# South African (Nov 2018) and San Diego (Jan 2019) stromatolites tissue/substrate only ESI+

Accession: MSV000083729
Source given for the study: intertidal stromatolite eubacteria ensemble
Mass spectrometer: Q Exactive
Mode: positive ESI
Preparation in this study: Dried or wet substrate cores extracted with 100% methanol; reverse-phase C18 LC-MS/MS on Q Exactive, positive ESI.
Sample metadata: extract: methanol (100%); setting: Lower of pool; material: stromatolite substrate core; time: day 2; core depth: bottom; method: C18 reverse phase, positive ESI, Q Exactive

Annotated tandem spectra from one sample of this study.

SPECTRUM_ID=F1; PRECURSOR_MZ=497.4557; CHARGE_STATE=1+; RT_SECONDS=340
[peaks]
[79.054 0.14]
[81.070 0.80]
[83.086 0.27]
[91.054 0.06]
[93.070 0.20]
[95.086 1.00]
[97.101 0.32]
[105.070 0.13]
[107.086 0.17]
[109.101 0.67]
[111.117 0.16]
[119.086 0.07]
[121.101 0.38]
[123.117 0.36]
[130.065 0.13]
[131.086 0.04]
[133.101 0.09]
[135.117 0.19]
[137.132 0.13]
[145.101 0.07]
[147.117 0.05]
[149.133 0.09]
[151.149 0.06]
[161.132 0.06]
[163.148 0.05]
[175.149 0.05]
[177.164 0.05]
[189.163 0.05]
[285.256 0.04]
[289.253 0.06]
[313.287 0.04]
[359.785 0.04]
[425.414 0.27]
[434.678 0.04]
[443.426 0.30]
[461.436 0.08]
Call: The ion is C31H61O4+.
Assigned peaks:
m/z 79.054 C6H7+
m/z 81.070 C6H9+
m/z 83.086 C6H11+
m/z 91.054 C7H7+
m/z 93.070 C7H9+
m/z 95.086 C7H11+
m/z 97.101 C7H13+
m/z 105.070 C8H9+
m/z 107.086 C8H11+
m/z 109.101 C8H13+
m/z 111.117 C8H15+
m/z 119.086 C9H11+
m/z 123.117 C9H15+
m/z 131.086 C10H11+
m/z 133.101 C10H13+
m/z 135.117 C10H15+
m/z 137.132 C10H17+
m/z 145.101 C11H13+
m/z 147.117 C11H15+
m/z 149.133 C11H17+
m/z 151.149 C11H19+
m/z 161.132 C12H17+
m/z 163.148 C12H19+
m/z 177.164 C13H21+
m/z 425.414 C31H53+ (H8O4 lost)
m/z 443.426 C31H55O+ (3 H2O lost)
m/z 461.436 C31H57O2+ (2 H2O lost)

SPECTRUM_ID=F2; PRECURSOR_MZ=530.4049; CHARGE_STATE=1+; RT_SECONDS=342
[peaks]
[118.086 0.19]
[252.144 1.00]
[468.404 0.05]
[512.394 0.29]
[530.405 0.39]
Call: The ion is C29H56NO7+.
Candidates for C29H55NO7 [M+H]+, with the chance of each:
CCCCCCCCCC=CCCCCCCCC(=O)OCC(O)COC(OCC[N+](C)(C)C)C(=O)[O-] 0.37
not listed 0.63
Assigned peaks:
m/z 118.086 C5H12NO2+
m/z 252.144 C10H22NO6+
m/z 468.404 C28H54NO4+ (CH2O3 lost)
m/z 512.394 C29H54NO6+ (H2O lost)
m/z 530.405 C29H56NO7+ (precursor)

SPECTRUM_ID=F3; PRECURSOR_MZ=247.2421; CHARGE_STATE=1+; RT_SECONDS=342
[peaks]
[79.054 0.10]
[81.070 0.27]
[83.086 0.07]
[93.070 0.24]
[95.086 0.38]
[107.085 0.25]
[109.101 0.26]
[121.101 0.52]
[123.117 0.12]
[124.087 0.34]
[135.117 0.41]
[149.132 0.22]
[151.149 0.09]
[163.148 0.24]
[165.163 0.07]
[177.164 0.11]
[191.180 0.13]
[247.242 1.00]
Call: The ion is C18H31+.
Assigned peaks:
m/z 79.054 C6H7+
m/z 81.070 C6H9+
m/z 83.086 C6H11+
m/z 93.070 C7H9+
m/z 95.086 C7H11+
m/z 107.085 C8H11+
m/z 109.101 C8H13+
m/z 123.117 C9H15+
m/z 135.117 C10H15+
m/z 149.132 C11H17+ (C7H14 lost)
m/z 151.149 C11H19+ (C7H12 lost)
m/z 163.148 C12H19+ (C6H12 lost)
m/z 165.163 C12H21+ (C6H10 lost)
m/z 177.164 C13H21+ (C5H10 lost)
m/z 191.180 C14H23+ (C4H8 lost)
m/z 247.242 C18H31+ (precursor)

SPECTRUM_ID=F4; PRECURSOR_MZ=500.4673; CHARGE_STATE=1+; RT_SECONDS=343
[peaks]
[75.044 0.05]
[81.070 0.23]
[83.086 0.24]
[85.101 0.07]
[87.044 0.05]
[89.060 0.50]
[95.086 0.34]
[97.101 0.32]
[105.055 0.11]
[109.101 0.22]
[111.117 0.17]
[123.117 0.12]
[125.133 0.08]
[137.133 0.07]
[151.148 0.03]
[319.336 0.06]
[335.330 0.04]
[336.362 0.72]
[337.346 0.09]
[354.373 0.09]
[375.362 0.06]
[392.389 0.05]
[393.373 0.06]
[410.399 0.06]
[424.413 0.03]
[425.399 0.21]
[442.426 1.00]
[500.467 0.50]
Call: The ion is C30H62NO4+.
Assigned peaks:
m/z 75.044 C3H7O2+
m/z 81.070 C6H9+
m/z 83.086 C6H11+
m/z 85.101 C6H13+
m/z 87.044 C4H7O2+
m/z 95.086 C7H11+
m/z 97.101 C7H13+
m/z 105.055 C4H9O3+
m/z 109.101 C8H13+
m/z 111.117 C8H15+
m/z 123.117 C9H15+
m/z 125.133 C9H17+
m/z 137.133 C10H17+
m/z 336.362 C23H46N+
m/z 337.346 C23H45O+
m/z 354.373 C23H48NO+
m/z 410.399 C26H52NO2+ (C4H10O2 lost)
m/z 425.399 C27H53O3+ (C3H9NO lost)
m/z 442.426 C27H56NO3+ (C3H6O lost)
m/z 500.467 C30H62NO4+ (precursor)

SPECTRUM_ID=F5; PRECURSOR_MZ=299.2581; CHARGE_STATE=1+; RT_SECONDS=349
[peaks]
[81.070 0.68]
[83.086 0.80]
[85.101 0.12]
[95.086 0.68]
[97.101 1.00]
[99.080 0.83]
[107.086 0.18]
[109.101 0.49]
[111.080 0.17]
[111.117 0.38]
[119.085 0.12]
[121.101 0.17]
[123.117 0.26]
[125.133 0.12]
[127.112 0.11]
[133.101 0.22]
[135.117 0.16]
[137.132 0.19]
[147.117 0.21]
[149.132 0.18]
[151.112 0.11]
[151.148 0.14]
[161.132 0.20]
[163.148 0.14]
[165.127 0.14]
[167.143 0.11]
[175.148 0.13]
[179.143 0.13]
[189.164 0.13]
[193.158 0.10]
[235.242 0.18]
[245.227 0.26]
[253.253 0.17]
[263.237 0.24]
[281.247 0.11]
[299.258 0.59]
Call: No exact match. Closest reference: FA 18:2 ([M+H]+ 281.2475), shifted by +18.0106 (+H2O). 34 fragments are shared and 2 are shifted. That gives C18H35O3+. Likely change: water added: a hydrated form, or a less dehydrated ion of the same compound. The scaffold is a hypothesis.
Assigned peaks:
m/z 81.070 C6H9+
m/z 83.086 C6H11+
m/z 85.101 C6H13+
m/z 95.086 C7H11+
m/z 97.101 C7H13+
m/z 99.080 C6H11O+
m/z 107.086 C8H11+
m/z 109.101 C8H13+
m/z 111.080 C7H11O+
m/z 111.117 C8H15+
m/z 119.085 C9H11+
m/z 123.117 C9H15+
m/z 125.133 C9H17+
m/z 127.112 C8H15O+
m/z 133.101 C10H13+
m/z 135.117 C10H15+
m/z 137.132 C10H17+
m/z 147.117 C11H15+
m/z 149.132 C11H17+
m/z 151.112 C10H15O+
m/z 151.148 C11H19+
m/z 161.132 C12H17+
m/z 163.148 C12H19+
m/z 167.143 C11H19O+
m/z 245.227 C18H29+ (3 H2O lost)
m/z 263.237 C18H31O+ (2 H2O lost)
m/z 281.247 C18H33O2+ (H2O lost)
m/z 299.258 C18H35O3+ (precursor)

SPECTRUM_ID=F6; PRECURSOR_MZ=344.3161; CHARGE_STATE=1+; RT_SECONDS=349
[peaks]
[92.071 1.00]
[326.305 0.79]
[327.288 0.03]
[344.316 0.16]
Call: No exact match. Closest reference: Thr-C17:0, CCCCCCCCCCCCCCCCC(=O)NC(C(=O)O)C(C)O ([M+H]+ 372.3108), shifted by -27.9949 (-CO). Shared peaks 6, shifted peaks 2. That gives C20H41NO3 ([M+H]+). Treat the relationship as a lead only.
Assigned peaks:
m/z 92.071 C3H10NO2+
m/z 326.305 C20H40NO2+ (H2O lost)
m/z 344.316 C20H42NO3+ (precursor)

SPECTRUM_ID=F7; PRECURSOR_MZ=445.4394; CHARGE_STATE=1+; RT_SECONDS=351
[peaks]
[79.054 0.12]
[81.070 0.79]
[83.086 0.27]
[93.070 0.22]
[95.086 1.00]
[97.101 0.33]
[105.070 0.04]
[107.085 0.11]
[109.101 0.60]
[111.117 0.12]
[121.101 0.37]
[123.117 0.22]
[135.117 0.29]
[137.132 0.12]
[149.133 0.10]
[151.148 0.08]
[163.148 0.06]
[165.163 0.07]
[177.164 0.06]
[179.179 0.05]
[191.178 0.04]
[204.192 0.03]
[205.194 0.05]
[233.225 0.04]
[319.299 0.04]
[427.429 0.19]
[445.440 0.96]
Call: Best ion formula, uncertain: C31H57O+.
Assigned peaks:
m/z 79.054 C6H7+
m/z 81.070 C6H9+
m/z 83.086 C6H11+
m/z 93.070 C7H9+
m/z 95.086 C7H11+
m/z 97.101 C7H13+
m/z 105.070 C8H9+
m/z 107.085 C8H11+
m/z 109.101 C8H13+
m/z 111.117 C8H15+
m/z 123.117 C9H15+
m/z 135.117 C10H15+
m/z 137.132 C10H17+
m/z 149.133 C11H17+
m/z 151.148 C11H19+
m/z 163.148 C12H19+
m/z 165.163 C12H21+
m/z 177.164 C13H21+
m/z 179.179 C13H23+
m/z 205.194 C15H25+
m/z 319.299 C22H39O+
m/z 427.429 C31H55+ (H2O lost)
m/z 445.440 C31H57O+ (precursor)

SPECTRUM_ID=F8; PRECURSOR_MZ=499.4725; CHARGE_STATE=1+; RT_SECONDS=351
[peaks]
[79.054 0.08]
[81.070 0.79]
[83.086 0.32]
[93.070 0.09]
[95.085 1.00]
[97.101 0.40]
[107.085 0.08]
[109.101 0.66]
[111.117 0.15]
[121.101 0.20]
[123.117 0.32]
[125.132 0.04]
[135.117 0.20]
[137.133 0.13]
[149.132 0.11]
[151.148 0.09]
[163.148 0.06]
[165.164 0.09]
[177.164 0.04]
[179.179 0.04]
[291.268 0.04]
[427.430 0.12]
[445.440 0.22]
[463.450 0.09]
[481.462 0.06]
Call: The ion is C31H63O4+.
Assigned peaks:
m/z 79.054 C6H7+
m/z 81.070 C6H9+
m/z 83.086 C6H11+
m/z 93.070 C7H9+
m/z 95.085 C7H11+
m/z 97.101 C7H13+
m/z 107.085 C8H11+
m/z 109.101 C8H13+
m/z 111.117 C8H15+
m/z 123.117 C9H15+
m/z 135.117 C10H15+
m/z 137.133 C10H17+
m/z 149.132 C11H17+
m/z 151.148 C11H19+
m/z 163.148 C12H19+
m/z 165.164 C12H21+
m/z 427.430 C31H55+ (H8O4 lost)
m/z 445.440 C31H57O+ (3 H2O lost)
m/z 463.450 C31H59O2+ (2 H2O lost)
m/z 481.462 C31H61O3+ (H2O lost)

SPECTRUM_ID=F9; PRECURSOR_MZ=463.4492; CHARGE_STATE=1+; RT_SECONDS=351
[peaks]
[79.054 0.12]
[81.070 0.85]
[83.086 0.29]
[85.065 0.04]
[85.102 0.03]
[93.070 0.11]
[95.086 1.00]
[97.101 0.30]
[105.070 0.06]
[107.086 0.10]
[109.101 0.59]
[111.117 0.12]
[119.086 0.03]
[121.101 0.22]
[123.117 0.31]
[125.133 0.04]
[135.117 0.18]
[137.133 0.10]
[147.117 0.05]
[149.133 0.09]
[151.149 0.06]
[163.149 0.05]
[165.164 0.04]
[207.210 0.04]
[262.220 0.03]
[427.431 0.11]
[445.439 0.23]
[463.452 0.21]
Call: The ion is C31H59O2+.
Assigned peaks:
m/z 79.054 C6H7+
m/z 81.070 C6H9+
m/z 83.086 C6H11+
m/z 93.070 C7H9+
m/z 95.086 C7H11+
m/z 97.101 C7H13+
m/z 105.070 C8H9+
m/z 107.086 C8H11+
m/z 109.101 C8H13+
m/z 111.117 C8H15+
m/z 123.117 C9H15+
m/z 135.117 C10H15+
m/z 137.133 C10H17+
m/z 147.117 C11H15+
m/z 149.133 C11H17+
m/z 151.149 C11H19+
m/z 163.149 C12H19+
m/z 165.164 C12H21+
m/z 427.431 C31H55+ (2 H2O lost)
m/z 445.439 C31H57O+ (H2O lost)
m/z 463.452 C31H59O2+ (precursor)

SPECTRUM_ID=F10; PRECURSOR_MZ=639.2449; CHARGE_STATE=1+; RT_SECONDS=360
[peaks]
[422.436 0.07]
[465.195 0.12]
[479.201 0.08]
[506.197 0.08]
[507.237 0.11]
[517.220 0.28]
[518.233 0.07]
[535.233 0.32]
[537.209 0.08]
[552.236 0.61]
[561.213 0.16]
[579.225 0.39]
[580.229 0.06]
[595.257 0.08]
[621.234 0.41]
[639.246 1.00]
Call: C35H35N4O8+; most likely C35H34N4O8 as [M+H]+. No structure assigned. Likely class: Tetrapyrroles and derivatives.
Assigned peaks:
m/z 465.195 C33H25N2O+
m/z 479.201 C33H25N3O+•
m/z 506.197 C32H28NO5+
m/z 518.233 C34H32NO4+
m/z 537.209 C28H31N3O8+•
m/z 561.213 C33H29N4O5+ (C2H6O3 lost)
m/z 595.257 C34H35N4O6+ (CO2 lost)
m/z 621.234 C35H33N4O7+ (H2O lost)
m/z 639.246 C35H35N4O8+ (precursor)

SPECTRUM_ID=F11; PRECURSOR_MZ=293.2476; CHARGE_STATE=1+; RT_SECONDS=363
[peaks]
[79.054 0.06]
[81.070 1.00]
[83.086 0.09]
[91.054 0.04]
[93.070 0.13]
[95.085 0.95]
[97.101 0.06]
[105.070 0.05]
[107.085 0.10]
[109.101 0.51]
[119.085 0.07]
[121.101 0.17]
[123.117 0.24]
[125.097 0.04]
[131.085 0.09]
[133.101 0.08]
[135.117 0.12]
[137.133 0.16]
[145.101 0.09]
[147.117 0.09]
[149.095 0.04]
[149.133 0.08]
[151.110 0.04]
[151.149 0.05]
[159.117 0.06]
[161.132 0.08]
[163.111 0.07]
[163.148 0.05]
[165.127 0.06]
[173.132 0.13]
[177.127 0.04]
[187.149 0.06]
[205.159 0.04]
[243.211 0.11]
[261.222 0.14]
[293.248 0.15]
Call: C19H33O2+; most likely C19H32O2 as [M+H]+. No structure assigned. Likely class: Fatty Acyls.
Assigned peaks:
m/z 79.054 C6H7+
m/z 81.070 C6H9+
m/z 83.086 C6H11+
m/z 93.070 C7H9+
m/z 95.085 C7H11+
m/z 97.101 C7H13+
m/z 105.070 C8H9+
m/z 107.085 C8H11+
m/z 109.101 C8H13+
m/z 119.085 C9H11+
m/z 123.117 C9H15+
m/z 125.097 C8H13O+
m/z 131.085 C10H11+
m/z 133.101 C10H13+
m/z 135.117 C10H15+
m/z 137.133 C10H17+
m/z 145.101 C11H13+
m/z 147.117 C11H15+
m/z 149.095 C10H13O+
m/z 149.133 C11H17+
m/z 151.149 C11H19+
m/z 159.117 C12H15+
m/z 161.132 C12H17+
m/z 163.111 C11H15O+
m/z 163.148 C12H19+
m/z 165.127 C11H17O+
m/z 177.127 C12H17O+
m/z 243.211 C18H27+ (CH6O2 lost)
m/z 261.222 C18H29O+ (CH4O lost)
m/z 293.248 C19H33O2+ (precursor)

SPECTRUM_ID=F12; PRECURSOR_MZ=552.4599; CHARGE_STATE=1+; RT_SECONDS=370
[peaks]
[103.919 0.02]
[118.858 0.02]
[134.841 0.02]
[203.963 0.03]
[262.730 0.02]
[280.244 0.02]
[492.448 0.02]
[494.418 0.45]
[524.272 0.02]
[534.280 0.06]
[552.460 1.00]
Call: Unassigned.

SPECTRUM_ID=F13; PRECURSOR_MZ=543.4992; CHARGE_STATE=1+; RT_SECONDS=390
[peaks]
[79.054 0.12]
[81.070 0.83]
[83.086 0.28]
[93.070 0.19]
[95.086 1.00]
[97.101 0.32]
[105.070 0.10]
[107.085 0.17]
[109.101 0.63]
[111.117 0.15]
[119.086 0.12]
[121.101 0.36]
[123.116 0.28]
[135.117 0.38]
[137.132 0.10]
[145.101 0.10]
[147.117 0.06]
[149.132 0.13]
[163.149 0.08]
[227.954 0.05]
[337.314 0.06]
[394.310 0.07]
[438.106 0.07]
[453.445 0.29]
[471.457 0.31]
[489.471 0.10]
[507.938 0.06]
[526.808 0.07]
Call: C33H67O5+; most likely C33H66O5 as [M+H]+. No structure assigned.
Candidates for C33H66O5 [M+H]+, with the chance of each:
2-[2,2,3,3-tetrakis(2-hydroxyethyl)cyclotricosyl]ethanol, OCCC1CCCCCCCCCCCCCCCCCCCCC(CCO)(CCO)C1(CCO)CCO 0.20
cyclotritriacontane-1,1,2,2,3-pentol, OC1CCCCCCCCCCCCCCCCCCCCCCCCCCCCCCC(O)(O)C1(O)O 0.10
[2,2,3,3-tetrakis(hydroxymethyl)cyclooctacosyl]methanol, OCC1CCCCCCCCCCCCCCCCCCCCCCCCCC(CO)(CO)C1(CO)CO 0.07
not listed 0.63
Assigned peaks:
m/z 79.054 C6H7+
m/z 81.070 C6H9+
m/z 83.086 C6H11+
m/z 93.070 C7H9+
m/z 95.086 C7H11+
m/z 97.101 C7H13+
m/z 105.070 C8H9+
m/z 107.085 C8H11+
m/z 109.101 C8H13+
m/z 111.117 C8H15+
m/z 119.086 C9H11+
m/z 123.116 C9H15+
m/z 135.117 C10H15+
m/z 137.132 C10H17+
m/z 145.101 C11H13+
m/z 147.117 C11H15+
m/z 149.132 C11H17+
m/z 163.149 C12H19+
m/z 453.445 C33H57+ (H10O5 lost)
m/z 471.457 C33H59O+ (H8O4 lost)

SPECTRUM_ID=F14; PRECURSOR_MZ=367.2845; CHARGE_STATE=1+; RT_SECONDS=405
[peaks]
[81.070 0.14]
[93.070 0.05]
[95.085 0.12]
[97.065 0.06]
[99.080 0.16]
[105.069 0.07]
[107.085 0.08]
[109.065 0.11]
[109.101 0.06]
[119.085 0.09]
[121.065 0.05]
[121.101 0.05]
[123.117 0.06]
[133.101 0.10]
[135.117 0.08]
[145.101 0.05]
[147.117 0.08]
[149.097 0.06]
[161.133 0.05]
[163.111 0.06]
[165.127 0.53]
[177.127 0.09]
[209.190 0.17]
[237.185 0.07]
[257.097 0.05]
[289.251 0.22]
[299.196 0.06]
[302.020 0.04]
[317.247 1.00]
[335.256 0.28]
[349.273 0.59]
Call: The ion is C22H39O4+.
Assigned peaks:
m/z 81.070 C6H9+
m/z 93.070 C7H9+
m/z 95.085 C7H11+
m/z 97.065 C6H9O+
m/z 99.080 C6H11O+
m/z 105.069 C8H9+
m/z 107.085 C8H11+
m/z 109.065 C7H9O+
m/z 109.101 C8H13+
m/z 119.085 C9H11+
m/z 121.065 C8H9O+
m/z 123.117 C9H15+
m/z 133.101 C10H13+
m/z 135.117 C10H15+
m/z 145.101 C11H13+
m/z 147.117 C11H15+
m/z 149.097 C10H13O+
m/z 161.133 C12H17+
m/z 163.111 C11H15O+
m/z 165.127 C11H17O+
m/z 177.127 C12H17O+
m/z 209.190 C14H25O+
m/z 237.185 C15H25O2+
m/z 317.247 C21H33O2+ (CH6O2 lost)
m/z 349.273 C22H37O3+ (H2O lost)

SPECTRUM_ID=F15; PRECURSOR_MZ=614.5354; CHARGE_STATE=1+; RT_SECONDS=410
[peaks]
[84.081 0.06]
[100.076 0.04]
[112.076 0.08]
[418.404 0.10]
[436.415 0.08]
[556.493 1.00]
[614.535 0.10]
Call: Precursor ion composition C36H72NO6+; no structure assigned.
Assigned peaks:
m/z 436.415 C28H54NO2+
m/z 556.493 C33H66NO5+ (C3H6O lost)
m/z 614.535 C36H72NO6+ (precursor)

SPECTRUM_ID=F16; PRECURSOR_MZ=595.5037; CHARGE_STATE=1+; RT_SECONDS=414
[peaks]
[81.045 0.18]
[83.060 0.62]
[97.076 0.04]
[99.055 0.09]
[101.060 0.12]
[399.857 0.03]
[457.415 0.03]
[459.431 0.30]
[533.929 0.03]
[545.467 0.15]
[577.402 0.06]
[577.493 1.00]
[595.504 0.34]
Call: Best ion formula, uncertain: C35H67N2O5+.
Assigned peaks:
m/z 81.045 C4H5N2+
m/z 83.060 C4H7N2+
m/z 99.055 C4H7N2O+
m/z 101.060 C5H9O2+
m/z 459.431 C30H55N2O+
m/z 545.467 C34H61N2O3+ (CH6O2 lost)
m/z 577.493 C35H65N2O4+ (H2O lost)
m/z 595.504 C35H67N2O5+ (precursor)

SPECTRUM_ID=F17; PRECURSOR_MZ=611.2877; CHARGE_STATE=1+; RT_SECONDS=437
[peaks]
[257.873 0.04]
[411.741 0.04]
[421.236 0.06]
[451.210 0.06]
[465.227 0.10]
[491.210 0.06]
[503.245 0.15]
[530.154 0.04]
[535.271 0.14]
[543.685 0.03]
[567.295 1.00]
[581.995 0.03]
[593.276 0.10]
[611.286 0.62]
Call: C35H39N4O6+; most likely C35H38N4O6 as [M+H]+. No structure assigned. Likely class: Tetrapyrroles and derivatives.
Candidates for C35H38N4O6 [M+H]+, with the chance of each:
CCC1c2cc3[nH]c4c(c3C)C(=O)C(C(=O)O)c4c3nc(cc4[nH]c(cc(n2)C1C)c(C(C)=O)c4C)C(C)C3CCC(=O)OC 0.19
CCC1c2cc3[nH]c4c(c3C)C(=O)C(C(=O)OC)c4c3nc(cc4[nH]c(cc(n2)C1C)c(C(C)=O)c4C)C(C)C3CCC(=O)O 0.04
not listed 0.77
Assigned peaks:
m/z 421.236 C27H33O4+
m/z 451.210 C27H31O6+
m/z 503.245 C32H31N4O2+
m/z 535.271 C33H35N4O3+ (C2H4O3 lost)
m/z 567.295 C34H39N4O4+ (CO2 lost)
m/z 593.276 C35H37N4O5+ (H2O lost)
m/z 611.286 C35H39N4O6+ (precursor)

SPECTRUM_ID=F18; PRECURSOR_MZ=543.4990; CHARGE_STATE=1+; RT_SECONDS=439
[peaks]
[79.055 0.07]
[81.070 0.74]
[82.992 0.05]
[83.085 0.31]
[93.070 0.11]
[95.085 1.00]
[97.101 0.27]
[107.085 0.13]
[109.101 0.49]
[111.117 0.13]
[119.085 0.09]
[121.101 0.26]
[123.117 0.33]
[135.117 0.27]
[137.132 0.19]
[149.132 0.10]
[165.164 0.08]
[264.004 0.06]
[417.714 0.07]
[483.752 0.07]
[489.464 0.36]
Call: C33H67O5+; most likely C33H66O5 as [M+H]+. No structure assigned.
Candidates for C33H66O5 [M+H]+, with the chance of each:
2-[2,2,3,3-tetrakis(2-hydroxyethyl)cyclotricosyl]ethanol, OCCC1CCCCCCCCCCCCCCCCCCCCC(CCO)(CCO)C1(CCO)CCO 0.20
cyclotritriacontane-1,1,2,2,3-pentol, OC1CCCCCCCCCCCCCCCCCCCCCCCCCCCCCCC(O)(O)C1(O)O 0.10
[2,2,3,3-tetrakis(hydroxymethyl)cyclooctacosyl]methanol, OCC1CCCCCCCCCCCCCCCCCCCCCCCCCC(CO)(CO)C1(CO)CO 0.07
not listed 0.63
Assigned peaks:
m/z 79.055 C6H7+
m/z 81.070 C6H9+
m/z 83.085 C6H11+
m/z 93.070 C7H9+
m/z 95.085 C7H11+
m/z 97.101 C7H13+
m/z 107.085 C8H11+
m/z 109.101 C8H13+
m/z 111.117 C8H15+
m/z 119.085 C9H11+
m/z 123.117 C9H15+
m/z 135.117 C10H15+
m/z 137.132 C10H17+
m/z 149.132 C11H17+
m/z 165.164 C12H21+
